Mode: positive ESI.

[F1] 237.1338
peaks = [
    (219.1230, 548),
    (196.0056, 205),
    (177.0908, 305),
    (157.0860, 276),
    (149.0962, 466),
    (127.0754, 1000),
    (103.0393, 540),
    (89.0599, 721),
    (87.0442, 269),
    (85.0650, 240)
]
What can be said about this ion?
Ion C10H21O6+, likely [M+H]+ of C10H20O6; structure open. Estimated probability 0.91. RT 3.1 min.
Assigned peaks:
- 85.0650 C5H9O+ (C5H12O5 lost)
- 87.0442 C4H7O2+ (C6H14O4 lost)
- 89.0599 C4H9O2+ (C6H12O4 lost)
- 103.0393 C4H7O3+ (C6H14O3 lost)
- 127.0754 C7H11O2+ (C3H10O4 lost)
- 157.0860 C8H13O3+ (C2H8O3 lost)
- 219.1230 C10H19O5+ (H2O lost)

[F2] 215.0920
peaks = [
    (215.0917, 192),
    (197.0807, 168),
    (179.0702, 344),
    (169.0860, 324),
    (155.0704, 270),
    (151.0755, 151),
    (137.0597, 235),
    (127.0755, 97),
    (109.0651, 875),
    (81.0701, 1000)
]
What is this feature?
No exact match. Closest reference: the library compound, CC=CC(CC(=O)O)CC(=O)O ([M+H]+ 173.0808), shifted by +42.0106 (+C2H2O). So [M+H]+ of C10H14O5. The formula is firmer than the structure. RT 3.1 min.
Assigned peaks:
- 81.0701 C6H9+ (C4H6O5 lost)
- 109.0651 C7H9O+ (C3H6O4 lost)
- 127.0755 C7H11O2+ (C3H4O3 lost)
- 137.0597 C8H9O2+ (C2H6O3 lost)
- 151.0755 C9H11O2+ (CH2O2 + H2O lost)
- 155.0704 C8H11O3+ (C2H4O2 lost)
- 169.0860 C9H13O3+ (CH2O2 lost)
- 179.0702 C10H11O3+ (2 H2O lost)
- 197.0807 C10H13O4+ (H2O lost)
- 215.0917 C10H15O5+ precursor

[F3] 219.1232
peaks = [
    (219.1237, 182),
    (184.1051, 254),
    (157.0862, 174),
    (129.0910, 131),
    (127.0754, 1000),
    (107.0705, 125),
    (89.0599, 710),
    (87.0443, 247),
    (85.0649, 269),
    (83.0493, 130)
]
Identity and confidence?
Composition C10H19O5+; not identified further. Estimated probability 0.99. Possibly an in-source product of F1. RT 3.1 min.
Assigned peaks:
- 83.0493 C5H7O+ (C5H12O4 lost)
- 85.0649 C5H9O+ (C5H10O4 lost)
- 87.0443 C4H7O2+ (C6H12O3 lost)
- 89.0599 C4H9O2+ (C6H10O3 lost)
- 107.0705 C4H11O3+ (C6H8O2 lost)
- 127.0754 C7H11O2+ (C3H8O3 lost)
- 129.0910 C7H13O2+ (C3H6O3 lost)
- 157.0862 C8H13O3+ (C2H6O2 lost)
- 219.1237 C10H19O5+ precursor

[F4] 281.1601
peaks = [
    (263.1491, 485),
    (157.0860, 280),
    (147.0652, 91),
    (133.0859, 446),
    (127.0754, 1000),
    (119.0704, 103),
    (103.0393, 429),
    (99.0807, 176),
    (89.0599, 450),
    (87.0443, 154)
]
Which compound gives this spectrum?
Ion C12H25O7+, likely [M+H]+ of C12H24O7; structure open. Estimated probability 0.96. RT 3.3 min.
Assigned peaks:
- 87.0443 C4H7O2+ (C8H18O5 lost)
- 89.0599 C4H9O2+ (C8H16O5 lost)
- 99.0807 C6H11O+ (C6H14O6 lost)
- 103.0393 C4H7O3+ (C8H18O4 lost)
- 119.0704 C5H11O3+ (C7H14O4 lost)
- 127.0754 C7H11O2+ (C5H14O5 lost)
- 133.0859 C6H13O3+ (C6H12O4 lost)
- 147.0652 C6H11O4+ (C6H14O3 lost)
- 263.1491 C12H23O6+ (H2O lost)

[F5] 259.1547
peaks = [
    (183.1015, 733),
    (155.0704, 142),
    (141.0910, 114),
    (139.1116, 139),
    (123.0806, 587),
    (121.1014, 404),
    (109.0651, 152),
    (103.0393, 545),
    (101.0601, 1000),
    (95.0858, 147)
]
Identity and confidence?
Tentative composition C13H23O5+. Estimated probability 0.61. RT 3.2 min.
Assigned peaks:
- 95.0858 C7H11+ (C6H12O5 lost)
- 101.0601 C5H9O2+ (C8H14O3 lost)
- 103.0393 C4H7O3+ (C9H16O2 lost)
- 109.0651 C7H9O+ (C6H14O4 lost)
- 121.1014 C9H13+ (C4H10O5 lost)
- 123.0806 C8H11O+ (C5H12O4 lost)
- 139.1116 C9H15O+ (C4H8O4 lost)
- 141.0910 C8H13O2+ (C5H10O3 lost)
- 155.0704 C8H11O3+ (C5H12O2 lost)
- 183.1015 C10H15O3+ (C3H8O2 lost)

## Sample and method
Source given for the study: Cyanobacteria
MS platform: Q Exactive
Preparation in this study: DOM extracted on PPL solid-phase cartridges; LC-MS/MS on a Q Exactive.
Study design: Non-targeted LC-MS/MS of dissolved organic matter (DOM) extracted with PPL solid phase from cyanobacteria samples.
Extract: PPL solid phase extraction
Material: dissolved organic matter PPL extract
Dataset: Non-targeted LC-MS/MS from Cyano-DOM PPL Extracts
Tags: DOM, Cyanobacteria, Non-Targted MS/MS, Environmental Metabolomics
